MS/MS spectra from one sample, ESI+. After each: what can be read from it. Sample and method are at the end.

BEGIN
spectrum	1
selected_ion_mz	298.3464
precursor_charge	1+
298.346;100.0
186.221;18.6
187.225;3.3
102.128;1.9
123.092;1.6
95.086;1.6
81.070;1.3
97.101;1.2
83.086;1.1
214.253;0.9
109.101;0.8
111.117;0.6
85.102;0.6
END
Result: Ion formula C20H44N+; adduct and structure open. It comes off at 480 s.
Peak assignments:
  m/z 83.086 C6H11+
  m/z 97.101 C7H13+
  m/z 102.128 C6H16N+
  m/z 186.221 C12H28N+
  m/z 214.253 C14H32N+
  m/z 298.346 C20H44N+ precursor

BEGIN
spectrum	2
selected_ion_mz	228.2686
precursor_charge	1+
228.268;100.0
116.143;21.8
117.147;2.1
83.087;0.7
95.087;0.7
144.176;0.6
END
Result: Ion formula C15H34N+; adduct and structure open. Likely class: Organonitrogen compounds. It comes off at 480 s.
Peak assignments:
  m/z 116.143 C7H18N+
  m/z 228.268 C15H34N+ precursor

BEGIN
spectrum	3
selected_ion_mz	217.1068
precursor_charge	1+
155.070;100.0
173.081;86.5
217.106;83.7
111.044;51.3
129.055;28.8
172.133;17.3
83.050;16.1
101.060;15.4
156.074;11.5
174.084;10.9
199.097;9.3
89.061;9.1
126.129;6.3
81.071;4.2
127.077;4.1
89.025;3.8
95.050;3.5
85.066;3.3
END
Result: Ion formula C10H17O5+; adduct and structure open. It comes off at 481 s.
Peak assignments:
  m/z 81.071 C6H9+
  m/z 83.050 C5H7O+
  m/z 89.061 C4H9O2+
  m/z 101.060 C5H9O2+
  m/z 111.044 C6H7O2+
  m/z 127.077 C7H11O2+
  m/z 129.055 C6H9O3+
  m/z 155.070 C8H11O3+
  m/z 173.081 C8H13O4+
  m/z 199.097 C10H15O4+
  m/z 217.106 C10H17O5+ precursor

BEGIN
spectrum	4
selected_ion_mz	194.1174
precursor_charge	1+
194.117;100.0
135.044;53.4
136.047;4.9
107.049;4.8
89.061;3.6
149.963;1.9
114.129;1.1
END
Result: Ion formula C11H16NO2+; adduct and structure open. It comes off at 482 s.
Peak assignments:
  m/z 107.049 C7H7O+
  m/z 135.044 C8H7O2+
  m/z 194.117 C11H16NO2+ precursor

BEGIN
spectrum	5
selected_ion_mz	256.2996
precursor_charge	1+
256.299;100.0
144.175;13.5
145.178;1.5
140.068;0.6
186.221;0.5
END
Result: Ion formula C17H38N+; adduct and structure open. It comes off at 483 s.
Peak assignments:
  m/z 144.175 C9H22N+
  m/z 256.299 C17H38N+ precursor

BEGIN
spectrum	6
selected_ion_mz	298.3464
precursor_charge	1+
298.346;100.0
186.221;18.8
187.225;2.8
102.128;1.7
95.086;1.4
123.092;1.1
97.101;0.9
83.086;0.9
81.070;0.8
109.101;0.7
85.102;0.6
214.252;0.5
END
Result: Ion formula C20H44N+; adduct and structure open. Likely class: Organonitrogen compounds. It comes off at 486 s.
Peak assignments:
  m/z 83.086 C6H11+
  m/z 97.101 C7H13+
  m/z 102.128 C6H16N+
  m/z 186.221 C12H28N+
  m/z 298.346 C20H44N+ precursor

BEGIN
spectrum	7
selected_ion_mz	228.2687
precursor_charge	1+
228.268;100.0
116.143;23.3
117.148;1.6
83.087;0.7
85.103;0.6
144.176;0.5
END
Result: Ion formula C15H34N+; adduct and structure open. It comes off at 486 s.
Peak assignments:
  m/z 116.143 C7H18N+
  m/z 228.268 C15H34N+ precursor

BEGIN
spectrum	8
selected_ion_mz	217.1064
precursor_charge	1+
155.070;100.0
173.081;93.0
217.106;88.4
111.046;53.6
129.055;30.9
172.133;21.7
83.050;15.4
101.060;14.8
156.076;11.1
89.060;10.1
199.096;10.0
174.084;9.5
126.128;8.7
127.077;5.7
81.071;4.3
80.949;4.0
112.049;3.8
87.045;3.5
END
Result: Ion formula C10H17O5+; adduct and structure open. It comes off at 487 s.
Peak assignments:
  m/z 81.071 C6H9+
  m/z 83.050 C5H7O+
  m/z 89.060 C4H9O2+
  m/z 101.060 C5H9O2+
  m/z 111.046 C6H7O2+
  m/z 127.077 C7H11O2+
  m/z 129.055 C6H9O3+
  m/z 155.070 C8H11O3+
  m/z 173.081 C8H13O4+
  m/z 199.096 C10H15O4+
  m/z 217.106 C10H17O5+ precursor

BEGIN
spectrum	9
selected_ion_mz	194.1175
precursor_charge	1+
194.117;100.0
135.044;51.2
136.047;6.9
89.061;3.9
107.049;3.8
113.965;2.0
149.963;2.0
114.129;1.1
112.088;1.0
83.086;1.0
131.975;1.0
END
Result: Ion formula C11H16NO2+; adduct and structure open. It comes off at 487 s.
Peak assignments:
  m/z 107.049 C7H7O+
  m/z 135.044 C8H7O2+
  m/z 194.117 C11H16NO2+ precursor

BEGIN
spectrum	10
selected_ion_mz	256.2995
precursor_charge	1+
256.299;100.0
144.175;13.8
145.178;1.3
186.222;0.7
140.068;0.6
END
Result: Ion formula C17H38N+; adduct and structure open. It comes off at 489 s.
Peak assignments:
  m/z 144.175 C9H22N+
  m/z 186.222 C12H28N+
  m/z 256.299 C17H38N+ precursor

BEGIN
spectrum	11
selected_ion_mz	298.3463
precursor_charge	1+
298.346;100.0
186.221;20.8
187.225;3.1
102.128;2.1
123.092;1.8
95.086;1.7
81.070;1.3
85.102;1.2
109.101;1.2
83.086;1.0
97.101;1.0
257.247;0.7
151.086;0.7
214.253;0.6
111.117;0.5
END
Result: Ion formula C20H44N+; adduct and structure open. Likely class: Organonitrogen compounds. It comes off at 491 s.
Peak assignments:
  m/z 83.086 C6H11+
  m/z 85.102 C6H13+
  m/z 97.101 C7H13+
  m/z 102.128 C6H16N+
  m/z 186.221 C12H28N+
  m/z 298.346 C20H44N+ precursor

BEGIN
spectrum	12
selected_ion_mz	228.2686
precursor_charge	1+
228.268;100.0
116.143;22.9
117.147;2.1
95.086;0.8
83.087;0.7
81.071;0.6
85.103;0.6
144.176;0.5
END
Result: Ion formula C15H34N+; adduct and structure open. Likely class: Organonitrogen compounds. It comes off at 492 s.
Peak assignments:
  m/z 116.143 C7H18N+
  m/z 228.268 C15H34N+ precursor

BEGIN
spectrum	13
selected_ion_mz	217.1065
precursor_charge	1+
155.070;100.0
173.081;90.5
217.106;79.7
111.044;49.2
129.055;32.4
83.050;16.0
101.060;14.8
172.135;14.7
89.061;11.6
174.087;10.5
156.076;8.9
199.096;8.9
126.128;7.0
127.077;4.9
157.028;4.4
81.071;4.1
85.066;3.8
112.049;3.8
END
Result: Ion formula C10H17O5+; adduct and structure open. It comes off at 492 s.
Peak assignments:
  m/z 81.071 C6H9+
  m/z 83.050 C5H7O+
  m/z 89.061 C4H9O2+
  m/z 101.060 C5H9O2+
  m/z 111.044 C6H7O2+
  m/z 127.077 C7H11O2+
  m/z 129.055 C6H9O3+
  m/z 155.070 C8H11O3+
  m/z 173.081 C8H13O4+
  m/z 199.096 C10H15O4+
  m/z 217.106 C10H17O5+ precursor

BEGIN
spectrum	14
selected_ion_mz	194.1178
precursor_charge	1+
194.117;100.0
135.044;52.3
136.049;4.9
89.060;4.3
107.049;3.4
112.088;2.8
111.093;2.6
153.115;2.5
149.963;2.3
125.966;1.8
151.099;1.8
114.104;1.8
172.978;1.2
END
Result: Ion formula C11H16NO2+; adduct and structure open. It comes off at 493 s.
Peak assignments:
  m/z 107.049 C7H7O+
  m/z 135.044 C8H7O2+
  m/z 194.117 C11H16NO2+ precursor

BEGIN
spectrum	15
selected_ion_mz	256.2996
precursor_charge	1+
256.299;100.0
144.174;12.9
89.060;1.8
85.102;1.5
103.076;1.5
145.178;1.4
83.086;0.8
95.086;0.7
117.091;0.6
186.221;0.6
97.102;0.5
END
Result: Ion formula C17H38N+; adduct and structure open. Likely class: Organonitrogen compounds. It comes off at 494 s.
Peak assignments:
  m/z 83.086 C6H11+
  m/z 85.102 C6H13+
  m/z 97.102 C7H13+
  m/z 144.174 C9H22N+
  m/z 186.221 C12H28N+
  m/z 256.299 C17H38N+ precursor

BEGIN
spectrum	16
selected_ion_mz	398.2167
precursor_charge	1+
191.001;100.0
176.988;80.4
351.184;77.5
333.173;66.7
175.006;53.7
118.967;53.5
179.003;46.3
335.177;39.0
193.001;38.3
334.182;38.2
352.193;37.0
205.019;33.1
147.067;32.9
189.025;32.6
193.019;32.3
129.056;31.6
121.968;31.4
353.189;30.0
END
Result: No annotation. It comes off at 496 s.

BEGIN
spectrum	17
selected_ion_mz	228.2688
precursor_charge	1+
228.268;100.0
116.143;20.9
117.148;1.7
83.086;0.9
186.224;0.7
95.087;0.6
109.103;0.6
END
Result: Ion formula C15H34N+; adduct and structure open. Likely class: Organonitrogen compounds. It comes off at 497 s.
Peak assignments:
  m/z 83.086 C6H11+
  m/z 116.143 C7H18N+
  m/z 228.268 C15H34N+ precursor

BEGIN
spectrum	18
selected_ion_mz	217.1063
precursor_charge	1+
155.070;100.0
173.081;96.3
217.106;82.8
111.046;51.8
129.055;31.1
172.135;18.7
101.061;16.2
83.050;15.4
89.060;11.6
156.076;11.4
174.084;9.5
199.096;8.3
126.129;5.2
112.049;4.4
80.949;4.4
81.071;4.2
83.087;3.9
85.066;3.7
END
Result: Ion formula C10H17O5+; adduct and structure open. It comes off at 498 s.
Peak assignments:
  m/z 81.071 C6H9+
  m/z 83.050 C5H7O+
  m/z 89.060 C4H9O2+
  m/z 101.061 C5H9O2+
  m/z 111.046 C6H7O2+
  m/z 129.055 C6H9O3+
  m/z 155.070 C8H11O3+
  m/z 173.081 C8H13O4+
  m/z 199.096 C10H15O4+
  m/z 217.106 C10H17O5+ precursor

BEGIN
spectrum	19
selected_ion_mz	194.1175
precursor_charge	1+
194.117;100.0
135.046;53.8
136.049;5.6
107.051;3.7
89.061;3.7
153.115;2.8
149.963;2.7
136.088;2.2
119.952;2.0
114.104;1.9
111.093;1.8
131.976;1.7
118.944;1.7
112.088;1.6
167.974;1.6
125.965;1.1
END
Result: Ion formula C11H16NO2+; adduct and structure open. It comes off at 499 s.
Peak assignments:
  m/z 107.051 C7H7O+
  m/z 135.046 C8H7O2+
  m/z 194.117 C11H16NO2+ precursor

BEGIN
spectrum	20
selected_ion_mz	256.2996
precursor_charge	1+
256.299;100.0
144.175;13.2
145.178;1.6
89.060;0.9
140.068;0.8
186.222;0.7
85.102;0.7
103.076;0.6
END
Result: Ion formula C17H38N+; adduct and structure open. It comes off at 500 s.
Peak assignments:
  m/z 85.102 C6H13+
  m/z 144.175 C9H22N+
  m/z 186.222 C12H28N+
  m/z 256.299 C17H38N+ precursor

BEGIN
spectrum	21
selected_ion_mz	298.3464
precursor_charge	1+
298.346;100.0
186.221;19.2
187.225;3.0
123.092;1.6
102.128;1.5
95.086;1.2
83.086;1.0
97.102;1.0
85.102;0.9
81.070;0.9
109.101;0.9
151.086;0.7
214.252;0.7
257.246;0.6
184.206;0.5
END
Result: Ion formula C20H44N+; adduct and structure open. Likely class: Organonitrogen compounds. It comes off at 502 s.
Peak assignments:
  m/z 83.086 C6H11+
  m/z 85.102 C6H13+
  m/z 97.102 C7H13+
  m/z 102.128 C6H16N+
  m/z 186.221 C12H28N+
  m/z 298.346 C20H44N+ precursor

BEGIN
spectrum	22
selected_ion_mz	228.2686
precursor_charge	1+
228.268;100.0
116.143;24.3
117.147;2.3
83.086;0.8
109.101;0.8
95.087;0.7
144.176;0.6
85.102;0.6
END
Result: Ion formula C15H34N+; adduct and structure open. Likely class: Organonitrogen compounds. It comes off at 502 s.
Peak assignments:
  m/z 116.143 C7H18N+
  m/z 228.268 C15H34N+ precursor

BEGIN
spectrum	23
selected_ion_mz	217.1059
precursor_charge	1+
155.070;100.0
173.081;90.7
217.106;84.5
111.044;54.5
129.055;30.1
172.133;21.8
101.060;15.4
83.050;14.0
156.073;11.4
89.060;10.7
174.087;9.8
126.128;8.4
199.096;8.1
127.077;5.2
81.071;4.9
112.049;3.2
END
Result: Ion formula C10H17O5+; adduct and structure open. It comes off at 504 s.
Peak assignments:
  m/z 81.071 C6H9+
  m/z 83.050 C5H7O+
  m/z 89.060 C4H9O2+
  m/z 101.060 C5H9O2+
  m/z 111.044 C6H7O2+
  m/z 127.077 C7H11O2+
  m/z 129.055 C6H9O3+
  m/z 155.070 C8H11O3+
  m/z 173.081 C8H13O4+
  m/z 199.096 C10H15O4+
  m/z 217.106 C10H17O5+ precursor

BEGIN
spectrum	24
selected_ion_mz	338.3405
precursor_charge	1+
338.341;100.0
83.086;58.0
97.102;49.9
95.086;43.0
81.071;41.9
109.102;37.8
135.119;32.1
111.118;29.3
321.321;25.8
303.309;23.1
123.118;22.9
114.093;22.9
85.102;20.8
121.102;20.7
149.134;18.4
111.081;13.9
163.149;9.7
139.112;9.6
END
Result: Ion formula C22H44NO+; adduct and structure open. Likely class: Fatty Acyls. It comes off at 504 s.
Peak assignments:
  m/z 81.071 C6H9+
  m/z 83.086 C6H11+
  m/z 85.102 C6H13+
  m/z 95.086 C7H11+
  m/z 97.102 C7H13+
  m/z 109.102 C8H13+
  m/z 111.081 C7H11O+
  m/z 111.118 C8H15+
  m/z 114.093 C6H12NO+
  m/z 121.102 C9H13+
  m/z 123.118 C9H15+
  m/z 135.119 C10H15+
  m/z 139.112 C9H15O+
  m/z 149.134 C11H17+
  m/z 163.149 C12H19+
  m/z 338.341 C22H44NO+ precursor

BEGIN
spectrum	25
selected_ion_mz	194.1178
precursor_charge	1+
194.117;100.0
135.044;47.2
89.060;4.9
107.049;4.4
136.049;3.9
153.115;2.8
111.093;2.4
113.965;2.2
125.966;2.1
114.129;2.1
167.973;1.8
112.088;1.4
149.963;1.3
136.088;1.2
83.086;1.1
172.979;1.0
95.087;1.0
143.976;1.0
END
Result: Ion formula C11H16NO2+; adduct and structure open. It comes off at 504 s.
Peak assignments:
  m/z 107.049 C7H7O+
  m/z 135.044 C8H7O2+
  m/z 194.117 C11H16NO2+ precursor

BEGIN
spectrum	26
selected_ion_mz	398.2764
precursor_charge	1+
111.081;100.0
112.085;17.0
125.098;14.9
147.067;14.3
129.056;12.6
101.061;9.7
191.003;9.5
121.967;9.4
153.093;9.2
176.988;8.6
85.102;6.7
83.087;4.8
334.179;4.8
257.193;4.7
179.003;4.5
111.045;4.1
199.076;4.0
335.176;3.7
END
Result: Unknown. It comes off at 505 s.

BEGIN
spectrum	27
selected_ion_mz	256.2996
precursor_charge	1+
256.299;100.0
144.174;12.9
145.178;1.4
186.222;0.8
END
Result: Ion formula C17H38N+; adduct and structure open. It comes off at 505 s.
Peak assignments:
  m/z 144.174 C9H22N+
  m/z 186.222 C12H28N+
  m/z 256.299 C17H38N+ precursor

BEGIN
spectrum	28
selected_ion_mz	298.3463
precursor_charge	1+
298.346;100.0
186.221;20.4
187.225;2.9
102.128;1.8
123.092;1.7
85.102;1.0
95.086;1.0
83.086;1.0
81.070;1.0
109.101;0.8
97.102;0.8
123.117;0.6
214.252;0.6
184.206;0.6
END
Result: Ion formula C20H44N+; adduct and structure open. It comes off at 508 s.
Peak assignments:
  m/z 83.086 C6H11+
  m/z 85.102 C6H13+
  m/z 102.128 C6H16N+
  m/z 186.221 C12H28N+
  m/z 298.346 C20H44N+ precursor

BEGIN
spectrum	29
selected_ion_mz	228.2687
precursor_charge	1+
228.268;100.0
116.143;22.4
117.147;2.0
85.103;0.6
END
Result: Ion formula C15H34N+; adduct and structure open. Likely class: Organonitrogen compounds. It comes off at 508 s.
Peak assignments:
  m/z 116.143 C7H18N+
  m/z 228.268 C15H34N+ precursor

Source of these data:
MS platform: Q Exactive
Preparation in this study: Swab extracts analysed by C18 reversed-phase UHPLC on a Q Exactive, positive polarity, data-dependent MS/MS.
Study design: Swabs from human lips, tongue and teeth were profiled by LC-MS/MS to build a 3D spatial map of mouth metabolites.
Run type: standard
Method: C18 RP-UHPLC, Q Exactive, positive mode
Title: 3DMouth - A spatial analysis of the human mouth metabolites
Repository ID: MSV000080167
